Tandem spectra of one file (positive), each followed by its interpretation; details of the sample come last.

{"spectrum_id": "F1", "precursor_mz": 289.0918, "precursor_charge": "1+", "mz_array": [81.034, 84.045, 85.029, 97.029, 99.044, 109.028, 119.017, 123.042, 127.039, 129.018, 130.050, 139.038, 199.059, 272.112], "intensity_array": [13, 6, 11, 24, 21, 61, 6, 7, 100, 6, 30, 6, 6, 6], "ion": ["C5H5O+", "", "C4H5O2+", "C5H5O2+ loss of C7H12O6", "C5H7O2+ loss of C7H10O6", "C6H5O2+ loss of C6H12O6", "", "", "C6H7O3+ loss of C6H10O5", "C5H5O4+ loss of C7H12O4", "", "C7H7O3+ loss of C5H10O5", "C9H11O5+ loss of C3H6O3", ""]}
Composition C12H17O8+; not identified further. Retention time: 0.3 min.

{"spectrum_id": "F2", "precursor_mz": 260.1130, "precursor_charge": "1+", "mz_array": [67.056, 84.044, 85.064, 98.058, 112.075, 114.056, 124.076, 130.050, 140.107, 142.049, 150.090, 168.102, 214.107, 215.112], "intensity_array": [7, 25, 21, 7, 11, 14, 13, 100, 17, 19, 8, 53, 65, 8], "ion": ["", "C4H6NO+ loss of C7H12O5", "C5H9O+ loss of C6H9NO5", "", "C6H10NO+ loss of C5H8O5", "C5H8NO2+ loss of C6H10O4", "C7H10NO+ loss of C4H8O5", "C5H8NO3+ loss of C6H10O3", "C8H14NO+ loss of C3H4O5", "C6H8NO3+ loss of C5H10O3", "C9H12NO+ loss of C2H6O5", "C9H14NO2+ loss of C2H4O4", "C10H16NO4+ loss of CH2O2", ""]}
Likely formula C11H17NO6 ([M+H]+, ion C11H18NO6+). Likely class: Carboxylic acids and derivatives. Retention time: 0.5 min.

{"spectrum_id": "F3", "precursor_mz": 635.1384, "precursor_charge": "1+", "mz_array": [139.039, 140.042, 307.077, 308.086, 309.086, 329.004, 329.063, 330.068, 331.071, 347.073, 348.075], "intensity_array": [17, 3, 3, 6, 4, 4, 100, 17, 3, 5, 3], "ion": ["C7H7O3+", "", "", "", "", "", "C15H14NaO7+", "", "", "C15H16NaO8+", ""]}
Composition C30H28NaO14+; not identified further. Likely class: Flavonoids. Retention time: 1.0 min.

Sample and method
Source given for the study: food metagenome
Acquired on: maXis
Study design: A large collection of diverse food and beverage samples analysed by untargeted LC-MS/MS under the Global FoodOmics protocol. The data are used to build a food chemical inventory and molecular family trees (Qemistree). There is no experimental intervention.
Method: dilution 1x
Material: love kombucha
Study: GFOP - subsets - Qemistree
